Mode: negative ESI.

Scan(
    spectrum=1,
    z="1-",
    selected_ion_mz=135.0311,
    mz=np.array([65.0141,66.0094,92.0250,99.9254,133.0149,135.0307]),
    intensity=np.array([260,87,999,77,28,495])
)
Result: Ion formula C5H3N4O-; adduct and structure open. Likely class: Imidazopyrimidines. Eluted at 2.7 min. CE 35.
Peaks: 65.0141 = C3HN2- (C2H2N2O lost); 92.0250 = C4H2N3- (HNCO lost); 135.0307 = precursor

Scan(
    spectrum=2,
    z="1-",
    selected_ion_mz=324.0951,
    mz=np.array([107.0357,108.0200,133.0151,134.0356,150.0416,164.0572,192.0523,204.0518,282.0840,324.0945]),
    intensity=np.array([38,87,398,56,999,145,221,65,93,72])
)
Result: Ion formula C12H14N5O6-; adduct and structure open. Likely class: Purine nucleosides. Eluted at 2.5 min. CE 35.
Peaks: 108.0200 = C4H2N3O-; 134.0356 = C6H4N3O-; 150.0416 = C5H4N5O-; 164.0572 = C6H6N5O-; 192.0523 = C7H6N5O2-; 204.0518 = C8H6N5O2-; 282.0840 = C10H12N5O5- (C2H2O lost); 324.0945 = precursor

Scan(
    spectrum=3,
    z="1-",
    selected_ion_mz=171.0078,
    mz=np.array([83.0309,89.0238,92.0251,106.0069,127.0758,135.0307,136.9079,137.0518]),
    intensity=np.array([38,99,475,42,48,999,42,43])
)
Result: Ion formula C5H4ClN4O-; adduct and structure open. Eluted at 2.7 min. CE 35.
Peaks: 92.0251 = C4H2N3- (CH2ClNO lost); 135.0307 = C5H3N4O- (HCl lost)

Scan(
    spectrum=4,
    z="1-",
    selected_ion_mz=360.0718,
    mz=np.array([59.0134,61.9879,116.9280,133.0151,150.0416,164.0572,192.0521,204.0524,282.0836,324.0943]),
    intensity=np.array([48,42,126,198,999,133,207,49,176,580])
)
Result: C12H15ClN5O6-; most likely C12H15N5O6 as [M+Cl]-. No structure assigned. Likely class: Purine nucleosides. Eluted at 2.6 min. CE 35.
Candidates for C12H15N5O6 [M+Cl]-, with the chance of each: CC(=O)OCC1OC(n2cnc3c(=O)[nH]c(N)nc32)C(O)C1O 0.18; CC(=O)Nc1nc2c(ncn2C2OC(CO)C(O)C2O)c(=O)[nH]1 0.06; something else 0.76
Peaks: 59.0134 = C2H3O2-; 150.0416 = C5H4N5O-; 164.0572 = C6H6N5O-; 192.0521 = C7H6N5O2-; 204.0524 = C8H6N5O2-; 282.0836 = C10H12N5O5- (C2H3ClO lost); 324.0943 = C12H14N5O6- (HCl lost)

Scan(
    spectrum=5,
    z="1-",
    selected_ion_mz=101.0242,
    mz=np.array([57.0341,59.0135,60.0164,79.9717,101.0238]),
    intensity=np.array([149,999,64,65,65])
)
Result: C4H5O3-; most likely C4H6O3 as [M-H]-. No structure assigned. Eluted at 2.7 min. CE 35.
Candidates for C4H6O3 [M-H]-, with the chance of each: 3-hydroxybut-3-enoic Acid, C=C(O)CC(=O)O 0.10; Acetic anhydride, CC(=O)OC(C)=O 0.04; something else 0.86
Peaks: 57.0341 = C3H5O- (CO2 lost); 59.0135 = C2H3O2- (C2H2O lost); 101.0238 = precursor

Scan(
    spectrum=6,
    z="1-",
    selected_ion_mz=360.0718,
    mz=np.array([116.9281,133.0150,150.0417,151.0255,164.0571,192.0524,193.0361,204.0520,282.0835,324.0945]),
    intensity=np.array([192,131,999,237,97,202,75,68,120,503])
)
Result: C12H15ClN5O6-; most likely C12H15N5O6 as [M+Cl]-. No structure assigned. Likely class: Purine nucleosides. Eluted at 2.7 min. CE 35.
Candidates for C12H15N5O6 [M+Cl]-, with the chance of each: CC(=O)OCC1OC(n2cnc3c(=O)[nH]c(N)nc32)C(O)C1O 0.18; CC(=O)Nc1nc2c(ncn2C2OC(CO)C(O)C2O)c(=O)[nH]1 0.06; something else 0.76
Peaks: 150.0417 = C5H4N5O-; 151.0255 = C5H3N4O2-; 164.0571 = C6H6N5O-; 192.0524 = C7H6N5O2-; 193.0361 = C7H5N4O3-; 204.0520 = C8H6N5O2-; 282.0835 = C10H12N5O5- (C2H3ClO lost); 324.0945 = C12H14N5O6- (HCl lost)

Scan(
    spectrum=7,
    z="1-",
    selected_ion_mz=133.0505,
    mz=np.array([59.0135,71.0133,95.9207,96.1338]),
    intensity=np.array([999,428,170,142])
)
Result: Ion formula C5H9O4-; adduct and structure open. Eluted at 2.7 min. CE 35.
Peaks: 59.0135 = C2H3O2- (C3H6O2 lost); 71.0133 = C3H3O2- (C2H6O2 lost)

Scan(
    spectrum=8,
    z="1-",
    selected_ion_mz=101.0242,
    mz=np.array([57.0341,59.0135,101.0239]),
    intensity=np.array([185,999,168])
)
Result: C4H5O3-; most likely C4H6O3 as [M-H]-. No structure assigned. Eluted at 2.6 min. CE 35.
Candidates for C4H6O3 [M-H]-, with the chance of each: Acetic anhydride, CC(=O)OC(C)=O 0.20; 3,4-dihydroxybut-3-en-2-one, CC(=O)C(O)=CO 0.17; Methyl pyruvate, COC(=O)C(C)=O 0.04; something else 0.59
Peaks: 57.0341 = C3H5O- (CO2 lost); 59.0135 = C2H3O2- (C2H2O lost); 101.0239 = precursor

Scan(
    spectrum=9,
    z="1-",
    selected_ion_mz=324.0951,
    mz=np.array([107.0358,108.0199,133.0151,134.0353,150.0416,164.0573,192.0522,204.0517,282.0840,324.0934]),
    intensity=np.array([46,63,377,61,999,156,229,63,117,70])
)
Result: Ion formula C12H14N5O6-; adduct and structure open. Likely class: Purine nucleosides. Eluted at 2.6 min. CE 35.
Peaks: 107.0358 = C4H3N4-; 108.0199 = C4H2N3O-; 134.0353 = C6H4N3O-; 150.0416 = C5H4N5O-; 164.0573 = C6H6N5O-; 192.0522 = C7H6N5O2-; 204.0517 = C8H6N5O2-; 282.0840 = C10H12N5O5- (C2H2O lost); 324.0934 = precursor

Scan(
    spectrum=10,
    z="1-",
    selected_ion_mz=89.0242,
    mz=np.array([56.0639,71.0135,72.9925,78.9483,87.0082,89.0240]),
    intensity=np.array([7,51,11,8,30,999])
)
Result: Ion formula C3H5O3-; adduct and structure open. Eluted at 2.7 min. CE 35.
Peaks: 71.0135 = C3H3O2- (H2O lost); 72.9925 = C2HO3- (CH4 lost); 89.0240 = precursor

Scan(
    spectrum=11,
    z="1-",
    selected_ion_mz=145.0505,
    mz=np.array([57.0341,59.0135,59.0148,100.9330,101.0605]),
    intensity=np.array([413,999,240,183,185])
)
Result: Ion formula C6H9O4-; adduct and structure open. Eluted at 2.7 min. CE 35.
Peaks: 57.0341 = C3H5O- (C3H4O3 lost); 59.0135 = C2H3O2- (C4H6O2 lost); 101.0605 = C5H9O2- (CO2 lost)

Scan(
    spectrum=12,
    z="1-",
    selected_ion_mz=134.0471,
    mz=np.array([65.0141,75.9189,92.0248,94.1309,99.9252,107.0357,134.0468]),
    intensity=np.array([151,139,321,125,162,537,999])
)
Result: Ion formula C5H4N5-; adduct and structure open. Possibly formed in the source. Eluted at 2.7 min. CE 35.
Peaks: 65.0141 = C3HN2- (C2H3N3 lost); 92.0248 = C4H2N3- (CH2N2 lost); 107.0357 = C4H3N4- (HCN lost); 134.0468 = precursor

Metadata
Source: Vibrio cholerae
Acquired on: Thermo Fusion Orbitrap
Sample metadata: strain: N16961 background; method: hilic neg; material: bacterial cells; factor: mutanat; sample source: Bacterial origin
Project: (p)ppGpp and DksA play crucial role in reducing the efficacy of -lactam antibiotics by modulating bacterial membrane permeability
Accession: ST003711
